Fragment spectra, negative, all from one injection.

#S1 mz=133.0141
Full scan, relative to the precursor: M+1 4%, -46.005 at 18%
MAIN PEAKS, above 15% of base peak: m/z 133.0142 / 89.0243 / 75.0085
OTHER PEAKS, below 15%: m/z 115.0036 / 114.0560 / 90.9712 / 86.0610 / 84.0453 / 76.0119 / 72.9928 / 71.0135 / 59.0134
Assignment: The ion is C4H5O5-. Likely class: Carboxylic acids and derivatives. RT = 16.3 min Energy setting: 77.
Peak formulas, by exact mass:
  133.0142: precursor
  115.0036: C4H3O4-
  89.0243: C3H5O3-
  75.0085: C2H3O3-
  72.9928: C2HO3-
  71.0135: C3H3O2-

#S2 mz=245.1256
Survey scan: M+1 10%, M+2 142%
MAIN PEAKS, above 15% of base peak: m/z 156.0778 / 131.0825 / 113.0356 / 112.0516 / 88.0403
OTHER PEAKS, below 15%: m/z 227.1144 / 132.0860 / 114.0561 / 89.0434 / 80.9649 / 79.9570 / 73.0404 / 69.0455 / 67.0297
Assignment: The ion is C9H17N4O4-. Likely class: Carboxylic acids and derivatives. RT = 16.8 min Energy setting: 77.
Peak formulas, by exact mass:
  227.1144: C9H15N4O3-
  156.0778: C6H10N3O2-
  131.0825: C5H11N2O2-
  114.0561: C5H8NO2-
  113.0356: C4H5N2O2-
  112.0516: C4H6N3O-
  88.0403: C3H6NO2-
  73.0404: C2H5N2O-
  69.0455: C3H5N2-
  67.0297: C3H3N2-

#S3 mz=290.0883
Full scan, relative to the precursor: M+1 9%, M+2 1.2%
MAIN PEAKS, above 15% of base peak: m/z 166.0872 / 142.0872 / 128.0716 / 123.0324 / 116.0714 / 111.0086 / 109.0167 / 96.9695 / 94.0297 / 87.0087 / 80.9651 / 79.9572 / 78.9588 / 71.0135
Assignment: C11H16NO8-; most likely C11H17NO8 as [M-H]-. No structure assigned. Likely class: Carboxylic acids and derivatives. RT = 16.5 min Energy setting: 77.
Peak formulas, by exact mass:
  166.0872: C9H12NO2-
  142.0872: C7H12NO2-
  128.0716: C6H10NO2-
  123.0324: C6H5NO2-•
  116.0714: C5H10NO2-
  111.0086: C5H3O3-
  109.0167: C5H3NO2-•
  94.0297: C5H4NO-
  87.0087: C3H3O3-
  71.0135: C3H3O2-

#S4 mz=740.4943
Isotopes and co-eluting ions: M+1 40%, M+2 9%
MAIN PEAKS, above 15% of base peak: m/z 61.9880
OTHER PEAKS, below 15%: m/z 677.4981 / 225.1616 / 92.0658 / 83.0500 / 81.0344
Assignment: No confident match or formula. RT = 16.6 min Energy setting: 77.

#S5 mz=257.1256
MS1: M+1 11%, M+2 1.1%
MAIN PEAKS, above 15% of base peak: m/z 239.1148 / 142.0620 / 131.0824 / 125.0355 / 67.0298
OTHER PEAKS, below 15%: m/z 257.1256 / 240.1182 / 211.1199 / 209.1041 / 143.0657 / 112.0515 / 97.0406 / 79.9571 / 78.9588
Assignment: The ion is C10H17N4O4-. Likely class: Carboxylic acids and derivatives. RT = 15.8 min Energy setting: 77.
Peak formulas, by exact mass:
  257.1256: precursor
  239.1148: C10H15N4O3-
  211.1199: C9H15N4O2-
  209.1041: C9H13N4O2-
  142.0620: C5H8N3O2-
  131.0824: C5H11N2O2-
  125.0355: C5H5N2O2-
  112.0515: C4H6N3O-
  97.0406: C4H5N2O-
  67.0298: C3H3N2-

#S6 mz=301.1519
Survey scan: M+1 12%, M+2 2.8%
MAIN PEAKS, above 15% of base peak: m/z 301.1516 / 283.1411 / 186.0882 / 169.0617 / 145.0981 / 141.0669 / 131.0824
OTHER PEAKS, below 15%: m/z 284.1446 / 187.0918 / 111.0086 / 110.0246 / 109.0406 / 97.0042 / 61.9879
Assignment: The ion is C12H21N4O5-. Likely class: Carboxylic acids and derivatives. RT = 15.9 min Energy setting: 77.
Peak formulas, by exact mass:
  301.1516: precursor
  283.1411: C12H19N4O4-
  186.0882: C7H12N3O3-
  169.0617: C7H9N2O3-
  145.0981: C6H13N2O2-
  141.0669: C6H9N2O2-
  131.0824: C5H11N2O2-
  111.0086: C5H3O3-
  110.0246: C5H4NO2-
  109.0406: C5H5N2O-
  97.0042: C3HN2O2-

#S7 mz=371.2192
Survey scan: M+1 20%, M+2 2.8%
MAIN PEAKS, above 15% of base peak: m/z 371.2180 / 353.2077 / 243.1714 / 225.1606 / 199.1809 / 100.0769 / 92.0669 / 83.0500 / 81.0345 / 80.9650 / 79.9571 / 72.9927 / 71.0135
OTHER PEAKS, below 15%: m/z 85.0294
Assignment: C18H31N2O6-; most likely C18H32N2O6 as [M-H]-. No structure assigned. RT = 16.5 min Energy setting: 77.
Candidates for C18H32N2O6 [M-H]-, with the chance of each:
  O=C(O)CCCCC(=O)NCCCCCCNC(=O)CCCCC(=O)O (0.51)
  other (0.49)
Peak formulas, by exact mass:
  371.2180: precursor
  353.2077: C18H29N2O5-
  243.1714: C12H23N2O3-
  225.1606: C12H21N2O2-
  199.1809: C11H23N2O-
  100.0769: C5H10NO-
  85.0294: C4H5O2-
  83.0500: C5H7O-
  81.0345: C5H5O-
  72.9927: C2HO3-
  71.0135: C3H3O2-

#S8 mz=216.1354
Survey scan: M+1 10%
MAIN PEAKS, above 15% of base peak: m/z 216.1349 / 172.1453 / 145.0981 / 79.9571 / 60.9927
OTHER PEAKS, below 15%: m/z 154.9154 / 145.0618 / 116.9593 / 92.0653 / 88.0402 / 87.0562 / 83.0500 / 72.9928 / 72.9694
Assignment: C9H18N3O3-; most likely C9H19N3O3 as [M-H]-. No structure assigned. Likely class: Carboxylic acids and derivatives. RT = 16.3 min Energy setting: 77.
Candidates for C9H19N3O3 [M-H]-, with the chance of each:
  Ala-Lys, CC(N)C(=O)NC(CCCCN)C(=O)O (0.43)
  other (0.57)
Peak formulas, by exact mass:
  216.1349: precursor
  172.1453: C8H18N3O-
  145.0981: C6H13N2O2-
  145.0618: C5H9N2O3-
  88.0402: C3H6NO2-
  87.0562: C3H7N2O-
  83.0500: C5H7O-
  72.9928: C2HO3-
  60.9927: CHO3-

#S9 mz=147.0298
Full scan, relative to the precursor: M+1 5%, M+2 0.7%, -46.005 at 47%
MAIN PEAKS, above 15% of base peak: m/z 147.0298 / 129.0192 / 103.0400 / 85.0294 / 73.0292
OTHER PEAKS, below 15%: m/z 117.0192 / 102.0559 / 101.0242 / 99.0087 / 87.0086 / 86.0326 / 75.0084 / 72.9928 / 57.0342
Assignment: The ion is C5H7O5-. Possibly formed in the source. RT = 16.0 min Energy setting: 77.
Peak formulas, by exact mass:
  147.0298: precursor
  129.0192: C5H5O4-
  117.0192: C4H5O4-
  103.0400: C4H7O3-
  101.0242: C4H5O3-
  99.0087: C4H3O3-
  87.0086: C3H3O3-
  85.0294: C4H5O2-
  73.0292: C3H5O2-
  72.9928: C2HO3-
  57.0342: C3H5O-

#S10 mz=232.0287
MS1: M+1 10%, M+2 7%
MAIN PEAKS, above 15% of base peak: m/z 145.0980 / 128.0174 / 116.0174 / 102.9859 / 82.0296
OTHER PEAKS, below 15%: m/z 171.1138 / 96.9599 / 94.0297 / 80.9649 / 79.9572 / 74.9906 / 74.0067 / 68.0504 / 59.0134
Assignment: C8H10NO5S-; most likely C8H11NO5S as [M-H]-. No structure assigned. RT = 16.2 min Energy setting: 77.
Peak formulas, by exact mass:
  128.0174: C5H6NOS-
  116.0174: C4H6NOS-
  102.9859: C3H3O2S-
  96.9599: HO4S-
  94.0297: C5H4NO-
  82.0296: C4H4NO-
  80.9649: HO3S-
  74.9906: C2H3OS-
  74.0067: C2H4NS-
  68.0504: C4H6N-
  59.0134: C2H3O2-

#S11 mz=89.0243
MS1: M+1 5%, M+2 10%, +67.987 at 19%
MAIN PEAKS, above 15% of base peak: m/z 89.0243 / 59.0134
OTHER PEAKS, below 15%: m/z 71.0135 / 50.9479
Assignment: The ion is C3H5O3-. Possibly formed in the source. RT = 16.7 min Energy setting: 77.
Peak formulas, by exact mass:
  89.0243: precursor
  71.0135: C3H3O2-
  59.0134: C2H3O2-

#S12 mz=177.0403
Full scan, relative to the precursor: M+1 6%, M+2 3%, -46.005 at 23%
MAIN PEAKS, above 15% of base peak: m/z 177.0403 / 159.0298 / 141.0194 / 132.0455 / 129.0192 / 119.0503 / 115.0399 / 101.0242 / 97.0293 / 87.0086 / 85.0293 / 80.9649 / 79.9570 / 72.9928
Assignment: The ion is C6H9O6-. RT = 16.0 min Energy setting: 77.
Peak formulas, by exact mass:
  177.0403: precursor
  159.0298: C6H7O5-
  141.0194: C6H5O4-
  129.0192: C5H5O4-
  115.0399: C5H7O3-
  101.0242: C4H5O3-
  97.0293: C5H5O2-
  87.0086: C3H3O3-
  85.0293: C4H5O2-
  72.9928: C2HO3-

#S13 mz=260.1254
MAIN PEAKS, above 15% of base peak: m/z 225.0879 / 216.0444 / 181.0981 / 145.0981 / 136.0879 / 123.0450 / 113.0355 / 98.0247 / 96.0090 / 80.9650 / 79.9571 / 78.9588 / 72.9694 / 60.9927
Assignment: C10H18N3O5-; most likely C10H19N3O5 as [M-H]-. No structure assigned. RT = 16.3 min Energy setting: 77.
Candidates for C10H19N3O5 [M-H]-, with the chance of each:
  NC(CCCCNC(=O)C(N)CC(=O)O)C(=O)O (0.11)
  N6-beta-Aspartyllysine, NC(CCCCNC(=O)CC(N)C(=O)O)C(=O)O (0.03)
  other (0.86)
Peak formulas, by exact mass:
  225.0879: C10H13N2O4-
  181.0981: C9H13N2O2-
  145.0981: C6H13N2O2-
  136.0879: C7H10N3-
  123.0450: C7H7O2-
  113.0355: C4H5N2O2-
  98.0247: C4H4NO2-
  96.0090: C4H2NO2-
  60.9927: CHO3-

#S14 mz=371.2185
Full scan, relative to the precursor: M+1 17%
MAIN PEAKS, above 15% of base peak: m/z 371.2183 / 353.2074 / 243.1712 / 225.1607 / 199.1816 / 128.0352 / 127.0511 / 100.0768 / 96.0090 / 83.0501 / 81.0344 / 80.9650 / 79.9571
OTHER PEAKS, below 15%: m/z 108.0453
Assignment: C18H31N2O6-; most likely C18H32N2O6 as [M-H]-. No structure assigned. RT = 17.1 min Energy setting: 77.
Candidates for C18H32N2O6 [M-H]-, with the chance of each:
  O=C(O)CCCCC(=O)NCCCCCCNC(=O)CCCCC(=O)O (0.51)
  other (0.49)
Peak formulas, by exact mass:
  371.2183: precursor
  353.2074: C18H29N2O5-
  243.1712: C12H23N2O3-
  225.1607: C12H21N2O2-
  199.1816: C11H23N2O-
  128.0352: C5H6NO3-
  127.0511: C5H7N2O2-
  108.0453: C6H6NO-
  100.0768: C5H10NO-
  96.0090: C4H2NO2-
  83.0501: C5H7O-
  81.0344: C5H5O-

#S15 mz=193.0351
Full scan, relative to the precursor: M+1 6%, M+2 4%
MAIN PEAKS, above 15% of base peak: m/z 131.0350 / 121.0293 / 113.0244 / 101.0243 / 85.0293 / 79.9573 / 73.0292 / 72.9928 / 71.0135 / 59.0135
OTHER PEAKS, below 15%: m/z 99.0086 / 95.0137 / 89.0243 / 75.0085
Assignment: C6H9O7-; most likely C6H10O7 as [M-H]-. No structure assigned. Likely class: Organooxygen compounds. RT = 16.9 min Energy setting: 77.
Candidates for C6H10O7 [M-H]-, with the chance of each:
  2,3,4,5-tetrahydroxy-6-oxohexanoic acid, O=CC(O)C(O)C(O)C(O)C(=O)O (0.41)
  Glucuronic acid, O=C(O)C1OC(O)C(O)C(O)C1O (0.15)
  2,3,4-trihydroxy-3-(hydroxymethyl)-5-oxopentanoic acid, O=CC(O)C(O)(CO)C(O)C(=O)O (0.04)
  other (0.40)
Peak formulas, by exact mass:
  131.0350: C5H7O4-
  113.0244: C5H5O3-
  101.0243: C4H5O3-
  99.0086: C4H3O3-
  95.0137: C5H3O2-
  89.0243: C3H5O3-
  85.0293: C4H5O2-
  75.0085: C2H3O3-
  73.0292: C3H5O2-
  72.9928: C2HO3-
  71.0135: C3H3O2-
  59.0135: C2H3O2-

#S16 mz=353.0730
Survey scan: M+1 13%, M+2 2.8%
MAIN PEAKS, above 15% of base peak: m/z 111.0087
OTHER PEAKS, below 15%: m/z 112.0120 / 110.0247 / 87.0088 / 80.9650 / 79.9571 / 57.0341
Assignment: C12H17O12-; most likely C12H18O12 as [M-H]-. No structure assigned. RT = 16.8 min Energy setting: 77.
Peak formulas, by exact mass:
  111.0087: C5H3O3-
  87.0088: C3H3O3-

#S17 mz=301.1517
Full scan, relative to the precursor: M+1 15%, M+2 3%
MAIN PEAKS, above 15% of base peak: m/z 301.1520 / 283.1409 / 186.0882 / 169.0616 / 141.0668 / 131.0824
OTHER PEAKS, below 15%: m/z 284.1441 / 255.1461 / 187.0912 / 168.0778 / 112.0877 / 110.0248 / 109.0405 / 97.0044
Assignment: The ion is C12H21N4O5-. Likely class: Carboxylic acids and derivatives. RT = 16.1 min Energy setting: 77.
Peak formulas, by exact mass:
  301.1520: precursor
  283.1409: C12H19N4O4-
  255.1461: C11H19N4O3-
  186.0882: C7H12N3O3-
  169.0616: C7H9N2O3-
  168.0778: C7H10N3O2-
  141.0668: C6H9N2O2-
  131.0824: C5H11N2O2-
  112.0877: C5H10N3-
  110.0248: C5H4NO2-
  109.0405: C5H5N2O-
  97.0044: C3HN2O2-

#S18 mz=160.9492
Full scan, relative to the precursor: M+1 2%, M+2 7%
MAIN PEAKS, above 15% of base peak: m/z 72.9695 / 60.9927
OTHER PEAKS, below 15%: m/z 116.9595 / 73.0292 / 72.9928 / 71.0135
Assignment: Not annotated. RT = 16.5 min Energy setting: 77.

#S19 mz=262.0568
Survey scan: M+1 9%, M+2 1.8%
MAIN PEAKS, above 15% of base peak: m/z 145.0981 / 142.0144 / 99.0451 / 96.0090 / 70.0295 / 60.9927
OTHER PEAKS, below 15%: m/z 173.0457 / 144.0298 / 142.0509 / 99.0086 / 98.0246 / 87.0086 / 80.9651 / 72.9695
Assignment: Best ion formula, uncertain: C9H12NO8-. RT = 16.5 min Energy setting: 77.
Peak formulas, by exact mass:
  173.0457: C7H9O5-
  144.0298: C5H6NO4-
  142.0509: C6H8NO3-
  142.0144: C5H4NO4-
  99.0451: C5H7O2-
  99.0086: C4H3O3-
  98.0246: C4H4NO2-
  96.0090: C4H2NO2-
  87.0086: C3H3O3-
  70.0295: C3H4NO-
  60.9927: CHO3-

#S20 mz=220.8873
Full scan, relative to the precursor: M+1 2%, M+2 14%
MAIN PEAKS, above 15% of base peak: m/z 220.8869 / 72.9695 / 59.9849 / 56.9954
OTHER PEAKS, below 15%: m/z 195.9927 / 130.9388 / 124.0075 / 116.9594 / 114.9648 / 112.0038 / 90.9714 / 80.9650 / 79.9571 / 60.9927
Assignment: Not annotated. RT = 16.6 min Energy setting: 77.

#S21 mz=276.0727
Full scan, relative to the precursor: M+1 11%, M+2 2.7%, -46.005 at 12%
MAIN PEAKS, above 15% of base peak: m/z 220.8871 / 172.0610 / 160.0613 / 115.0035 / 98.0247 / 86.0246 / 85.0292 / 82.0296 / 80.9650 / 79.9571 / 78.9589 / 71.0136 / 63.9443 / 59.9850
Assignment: The ion is C10H14NO8-. This ion alone may not settle the call. RT = 16.2 min Energy setting: 77.
Peak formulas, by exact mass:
  172.0610: C7H10NO4-
  160.0613: C6H10NO4-
  115.0035: C4H3O4-
  98.0247: C4H4NO2-
  86.0246: C3H4NO2-
  85.0292: C4H5O2-
  82.0296: C4H4NO-
  71.0136: C3H3O2-

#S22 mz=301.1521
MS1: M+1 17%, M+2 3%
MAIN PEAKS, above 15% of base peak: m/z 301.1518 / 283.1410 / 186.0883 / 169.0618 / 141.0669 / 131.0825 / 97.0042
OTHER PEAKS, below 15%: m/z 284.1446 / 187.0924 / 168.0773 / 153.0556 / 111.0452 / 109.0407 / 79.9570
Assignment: The ion is C12H21N4O5-. Likely class: Carboxylic acids and derivatives. RT = 16.2 min Energy setting: 77.
Peak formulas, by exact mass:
  301.1518: precursor
  283.1410: C12H19N4O4-
  186.0883: C7H12N3O3-
  169.0618: C7H9N2O3-
  168.0773: C7H10N3O2-
  153.0556: C8H9O3-
  141.0669: C6H9N2O2-
  131.0825: C5H11N2O2-
  111.0452: C6H7O2-
  109.0407: C5H5N2O-
  97.0042: C3HN2O2-

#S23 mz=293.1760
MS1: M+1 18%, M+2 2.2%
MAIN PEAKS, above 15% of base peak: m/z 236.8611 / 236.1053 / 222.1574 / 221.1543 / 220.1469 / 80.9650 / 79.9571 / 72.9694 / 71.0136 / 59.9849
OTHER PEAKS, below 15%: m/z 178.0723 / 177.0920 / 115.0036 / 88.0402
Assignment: The ion is C17H25O4-. RT = 16.9 min Energy setting: 77.
Candidates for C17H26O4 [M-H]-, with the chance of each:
  CC(C)(C)C1=CC(O)(CCC(=O)O)C=C(C(C)(C)C)C1=O (0.14)
  other (0.86)
Peak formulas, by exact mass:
  236.1053: C13H16O4-•
  221.1543: C14H21O2-
  220.1469: C14H20O2-•
  177.0920: C11H13O2-
  115.0036: C4H3O4-
  71.0136: C3H3O2-

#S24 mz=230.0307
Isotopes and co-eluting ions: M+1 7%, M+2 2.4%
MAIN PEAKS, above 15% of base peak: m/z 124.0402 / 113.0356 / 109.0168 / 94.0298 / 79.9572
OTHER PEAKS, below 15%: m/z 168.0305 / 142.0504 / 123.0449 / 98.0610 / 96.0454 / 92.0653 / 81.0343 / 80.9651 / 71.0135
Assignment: C8H8NO7-; most likely C8H9NO7 as [M-H]-. No structure assigned. Likely class: Carboxylic acids and derivatives. RT = 16.5 min Energy setting: 77.
Peak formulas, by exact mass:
  168.0305: C7H6NO4-
  142.0504: C6H8NO3-
  124.0402: C6H6NO2-
  123.0449: C7H7O2-
  109.0168: C5H3NO2-•
  98.0610: C5H8NO-
  96.0454: C5H6NO-
  94.0298: C5H4NO-
  81.0343: C5H5O-
  71.0135: C3H3O2-

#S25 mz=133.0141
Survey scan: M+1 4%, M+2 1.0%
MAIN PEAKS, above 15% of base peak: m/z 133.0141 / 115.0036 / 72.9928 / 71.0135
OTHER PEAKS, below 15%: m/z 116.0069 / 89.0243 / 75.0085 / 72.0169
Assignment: The ion is C4H5O5-. Likely class: Hydroxy acids and derivatives. RT = 16.6 min Energy setting: 77.
Peak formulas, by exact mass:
  133.0141: precursor
  115.0036: C4H3O4-
  89.0243: C3H5O3-
  75.0085: C2H3O3-
  72.9928: C2HO3-
  71.0135: C3H3O2-

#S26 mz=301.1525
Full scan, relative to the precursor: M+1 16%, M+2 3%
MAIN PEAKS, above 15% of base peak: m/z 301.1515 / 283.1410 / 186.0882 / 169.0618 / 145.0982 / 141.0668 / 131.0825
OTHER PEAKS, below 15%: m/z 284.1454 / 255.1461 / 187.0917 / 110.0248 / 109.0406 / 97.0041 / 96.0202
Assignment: The ion is C12H21N4O5-. Likely class: Carboxylic acids and derivatives. RT = 15.9 min Energy setting: 77.
Peak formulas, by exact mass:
  301.1515: precursor
  283.1410: C12H19N4O4-
  255.1461: C11H19N4O3-
  186.0882: C7H12N3O3-
  169.0618: C7H9N2O3-
  145.0982: C6H13N2O2-
  141.0668: C6H9N2O2-
  131.0825: C5H11N2O2-
  110.0248: C5H4NO2-
  109.0406: C5H5N2O-
  97.0041: C3HN2O2-
  96.0202: C3H2N3O-

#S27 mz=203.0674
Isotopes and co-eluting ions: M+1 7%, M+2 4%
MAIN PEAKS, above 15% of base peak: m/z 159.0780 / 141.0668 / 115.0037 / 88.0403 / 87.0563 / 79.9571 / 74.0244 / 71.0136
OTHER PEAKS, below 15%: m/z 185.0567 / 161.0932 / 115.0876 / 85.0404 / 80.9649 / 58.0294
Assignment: C7H11N2O5-; most likely C7H12N2O5 as [M-H]-. No structure assigned. RT = 15.7 min Energy setting: 77.
Candidates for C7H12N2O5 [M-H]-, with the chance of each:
  Ala-asp, CC(N)C(=O)NC(CC(=O)O)C(=O)O (0.19)
  2-[[2-(methylamino)acetyl]amino]butanedioic acid, CNCC(=O)NC(CC(=O)O)C(=O)O (in silico) (0.03)
  other (0.78)
Peak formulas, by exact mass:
  185.0567: C7H9N2O4-
  159.0780: C6H11N2O3-
  141.0668: C6H9N2O2-
  115.0876: C5H11N2O-
  115.0037: C4H3O4-
  88.0403: C3H6NO2-
  87.0563: C3H7N2O-
  85.0404: C3H5N2O-
  74.0244: C2H4NO2-
  71.0136: C3H3O2-
  58.0294: C2H4NO-

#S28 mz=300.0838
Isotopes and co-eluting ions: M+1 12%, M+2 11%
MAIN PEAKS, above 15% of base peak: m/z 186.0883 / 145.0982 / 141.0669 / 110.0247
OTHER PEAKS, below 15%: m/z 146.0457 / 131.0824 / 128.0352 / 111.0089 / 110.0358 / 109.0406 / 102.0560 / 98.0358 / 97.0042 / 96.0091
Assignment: Best ion formula, uncertain: C11H14N3O7-. RT = 15.7 min Energy setting: 77.
Peak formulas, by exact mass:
  186.0883: C7H12N3O3-
  146.0457: C5H8NO4-
  141.0669: C6H9N2O2-
  131.0824: C5H11N2O2-
  128.0352: C5H6NO3-
  111.0089: C5H3O3-
  110.0358: C4H4N3O-
  110.0247: C5H4NO2-
  109.0406: C5H5N2O-
  102.0560: C4H8NO2-
  98.0358: C3H4N3O-
  97.0042: C3HN2O2-
  96.0091: C4H2NO2-

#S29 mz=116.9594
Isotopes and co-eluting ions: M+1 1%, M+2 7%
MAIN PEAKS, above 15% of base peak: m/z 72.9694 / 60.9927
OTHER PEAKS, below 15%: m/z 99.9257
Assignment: No confident match or formula. RT = 16.6 min Energy setting: 77.

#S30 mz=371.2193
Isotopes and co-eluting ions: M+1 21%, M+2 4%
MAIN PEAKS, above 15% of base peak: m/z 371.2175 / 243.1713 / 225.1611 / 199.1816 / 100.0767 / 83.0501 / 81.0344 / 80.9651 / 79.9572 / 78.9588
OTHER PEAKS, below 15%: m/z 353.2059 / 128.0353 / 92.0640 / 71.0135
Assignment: C18H31N2O6-; most likely C18H32N2O6 as [M-H]-. No structure assigned. RT = 16.2 min Energy setting: 77.
Candidates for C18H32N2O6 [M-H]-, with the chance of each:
  O=C(O)CCCCC(=O)NCCCCCCNC(=O)CCCCC(=O)O (0.52)
  other (0.48)
Peak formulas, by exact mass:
  371.2175: precursor
  243.1713: C12H23N2O3-
  225.1611: C12H21N2O2-
  199.1816: C11H23N2O-
  128.0353: C5H6NO3-
  100.0767: C5H10NO-
  83.0501: C5H7O-
  81.0344: C5H5O-
  71.0135: C3H3O2-

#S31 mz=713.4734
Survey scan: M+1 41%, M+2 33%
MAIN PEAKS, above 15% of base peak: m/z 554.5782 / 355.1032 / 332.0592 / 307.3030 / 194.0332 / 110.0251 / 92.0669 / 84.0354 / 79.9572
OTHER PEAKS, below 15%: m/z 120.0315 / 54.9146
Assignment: Not annotated. RT = 17.0 min Energy setting: 77.

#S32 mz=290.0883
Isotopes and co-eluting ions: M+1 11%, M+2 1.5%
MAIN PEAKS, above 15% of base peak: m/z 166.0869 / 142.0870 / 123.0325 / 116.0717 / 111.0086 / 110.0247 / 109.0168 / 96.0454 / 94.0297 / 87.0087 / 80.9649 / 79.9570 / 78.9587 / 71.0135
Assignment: C11H16NO8-; most likely C11H17NO8 as [M-H]-. No structure assigned. Likely class: Carboxylic acids and derivatives. RT = 16.7 min Energy setting: 77.
Peak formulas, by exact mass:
  166.0869: C9H12NO2-
  142.0870: C7H12NO2-
  123.0325: C6H5NO2-•
  116.0717: C5H10NO2-
  111.0086: C5H3O3-
  110.0247: C5H4NO2-
  109.0168: C5H3NO2-•
  96.0454: C5H6NO-
  94.0297: C5H4NO-
  87.0087: C3H3O3-
  71.0135: C3H3O2-

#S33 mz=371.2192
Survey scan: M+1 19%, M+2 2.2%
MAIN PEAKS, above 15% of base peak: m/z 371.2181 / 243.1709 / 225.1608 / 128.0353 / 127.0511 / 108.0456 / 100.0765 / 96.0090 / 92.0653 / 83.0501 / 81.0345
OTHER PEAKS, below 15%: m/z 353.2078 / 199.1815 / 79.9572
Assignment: C18H31N2O6-; most likely C18H32N2O6 as [M-H]-. No structure assigned. RT = 16.8 min Energy setting: 77.
Candidates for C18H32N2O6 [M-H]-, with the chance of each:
  O=C(O)CCCCC(=O)NCCCCCCNC(=O)CCCCC(=O)O (0.52)
  other (0.48)
Peak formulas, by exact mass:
  371.2181: precursor
  353.2078: C18H29N2O5-
  243.1709: C12H23N2O3-
  225.1608: C12H21N2O2-
  199.1815: C11H23N2O-
  128.0353: C5H6NO3-
  127.0511: C5H7N2O2-
  108.0456: C6H6NO-
  100.0765: C5H10NO-
  96.0090: C4H2NO2-
  83.0501: C5H7O-
  81.0345: C5H5O-

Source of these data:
Source given for the study: Mus musculus
MS platform: Thermo Q Exactive Orbitrap
Preparation in this study: Stool homogenized in 50% acetonitrile, extracted with cold methanol containing labelled internal standards; 10 uL injected on HILIC (ZIC-pHILIC) LC-MS, Q Exactive Orbitrap, full scan with polarity switching, 85-1275 m/z; IDEOM processing.
Study design: Germ-free NOD mice were colonized with stool microbiota from human trial participants who did or did not respond to short-chain fatty acid biotherapy. Stool metabolomes of the pups were compared between mice receiving responder and non-responder microbiota.
Sample: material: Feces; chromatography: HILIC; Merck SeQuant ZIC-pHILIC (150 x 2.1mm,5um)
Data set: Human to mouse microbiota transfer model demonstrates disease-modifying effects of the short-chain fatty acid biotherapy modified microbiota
